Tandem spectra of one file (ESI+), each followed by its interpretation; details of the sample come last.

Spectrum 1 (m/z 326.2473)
326.247[100] = precursor
172.075[97] = C11H10NO+
159.067[34]
173.082[28]
184.074[16] = C12H10NO+
198.089[16] = C13H12NO+
186.089[13] = C12H12NO+
324.228[12]
185.082[11]
228.140[8]
183.069[7]
199.094[6]
158.061[5]
187.092[5]
188.097[5]
194.992[5]
214.120[5] = C14H16NO+
79.107[5]
270.172[4]
132.049[4]
262.886[4]
196.074[4]
Call: Ion C22H32NO+, likely [M+H]+ of C22H31NO; structure open. Class: Quinolines and derivatives. Estimated probability 0.91. Elutes at 437 s.
Ranked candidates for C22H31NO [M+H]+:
  2-[(E)-tridec-4-enyl]-1H-quinolin-4-one, CCCCCCCCC=CCCCc1cc(=O)c2ccccc2[nH]1: 0.30
  something else: 0.70

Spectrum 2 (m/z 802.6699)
184.074[100]
185.075[21]
178.097[17]
138.097[16]
380.192[14]
736.325[14]
737.503[14]
111.120[13]
570.354[13]
685.431[12]
140.079[12]
161.111[12]
396.944[12]
184.894[12]
736.470[12]
734.471[11]
453.871[11]
661.402[11]
719.762[11]
87.043[10] = C4H7O2+
625.293[10]
210.048[10]
Call: Lipid: PC O-38:1 (C46H92NO7P, [M+H]+). Elutes at 560 s.

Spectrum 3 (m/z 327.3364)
310.309[100] = C20H40NO+ loss of NH3
256.261[44] = C16H34NO+ loss of C4H9N
311.312[28]
95.086[20] = C7H11+
327.338[18] = precursor
97.102[16] = C7H13+
165.056[15]
178.957[15]
137.132[14] = C10H17+
81.071[13]
111.044[13]
181.118[13]
296.294[12] = C19H38NO+ loss of CH5N
83.105[12]
310.370[11]
310.248[11]
93.066[10]
126.132[10]
149.098[10]
159.114[10]
239.210[10]
125.091[10]
Call: Ion C20H43N2O+, likely [M+H]+ of C20H42N2O; structure open. Estimated probability 0.95. Elutes at 404 s.
Ranked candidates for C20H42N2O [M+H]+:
  palmitoylputrescine, CCCCCCCCCCCCCCCC(=O)NCCCCN: 0.14
  N-(2-aminoethyl)octadecanamide, CCCCCCCCCCCCCCCCCC(=O)NCCN: 0.06
  4-amino-N-hexadecylbutanamide, CCCCCCCCCCCCCCCCNC(=O)CCCN: 0.04
  something else: 0.76

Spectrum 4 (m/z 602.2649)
217.133[100] = C13H17N2O+
245.128[43] = C14H17N2O2+
116.070[25] = C5H10NO2+
229.154[25] = C11H21N2O3+
459.203[21]
340.134[21]
360.192[20]
218.139[20]
167.081[16] = C8H11N2O2+
215.082[16]
263.138[15] = C14H19N2O3+
183.145[14]
460.205[12]
341.136[11]
120.078[10]
227.101[9] = C10H15N2O4+
523.251[9] = C28H35N4O6+ loss of CH5NOS
356.190[9]
218.083[8] = C9H16NO3S+
234.133[8]
153.096[7]
230.112[7] = C9H16N3O4+
Call: Ion C29H40N5O7S+, likely [M+H]+ of C29H39N5O7S; structure open. Estimated probability 0.91. Elutes at 254 s.
Ranked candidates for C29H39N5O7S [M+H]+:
  CSCCC(NC(=O)C1CCC(=O)N1)C(=O)N1CCCC1C(=O)NC(Cc1ccccc1)C(=O)N1CCCC1C(=O)O (in silico): 0.15
  something else: 0.85

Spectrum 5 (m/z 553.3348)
553.335[100] = precursor
407.276[61] = C22H40NaO5+
211.129[57] = C10H20NaO3+
357.189[26]
187.056[21] = C6H12NaO5+
169.048[9]
407.337[9] = C22H47O6+
408.279[9]
358.193[8]
409.286[5]
185.042[5]
386.036[5]
138.137[5]
188.856[4]
505.320[4]
179.101[4]
187.122[4]
208.788[4]
154.126[4]
140.952[4]
313.333[4]
129.053[4]
Call: Ion C28H50NaO9+, likely [M+Na]+ of C28H50O9; structure open. Class: Fatty Acyls. Estimated probability 0.93. Elutes at 471 s.
Ranked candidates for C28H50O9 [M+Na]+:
  CCCCCCC=CCC(CC(=O)OC(CCCCCCC)CC(=O)O)OC1OC(C)C(O)C(O)C1O: 0.12
  CCCCCCCC=CC(CC(=O)O)OC(=O)CC(CCCCCCC)OC1OC(C)C(O)C(O)C1O (in silico): 0.11
  something else: 0.77

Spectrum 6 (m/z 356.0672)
207.054[100]
253.044[77]
237.033[42]
225.066[37] = C13H9N2O2+
273.054[30] = C13H12F3OS+ loss of C2HN3O
269.020[23] = C11H7F2N2O2S+ loss of C4H6FN
255.045[22]
254.048[18]
281.018[15] = C12H7F2N2O2S+ loss of C3H6FN
219.020[14]
208.058[12]
244.038[11] = C11H9F3NS+
271.091[11]
274.059[11]
226.067[11]
262.047[10]
150.023[10]
259.042[10]
309.027[10] = C14H8F3N2OS+ loss of CH5NO
179.058[10]
133.090[9]
239.038[9]
Call: Ion C15H13F3N3O2S+; neutral C15H12F3N3O2S, RDBE 10; structure open. Elutes at 292 s.

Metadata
Source given for the study: Homo sapiens
MS platform: maXis
Preparation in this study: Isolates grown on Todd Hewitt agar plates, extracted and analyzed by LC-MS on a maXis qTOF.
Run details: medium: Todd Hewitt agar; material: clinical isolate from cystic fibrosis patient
Data set: CF Strains Todd Hewitt Agar
Keywords: Cystic fibrosis, bacterial isolates
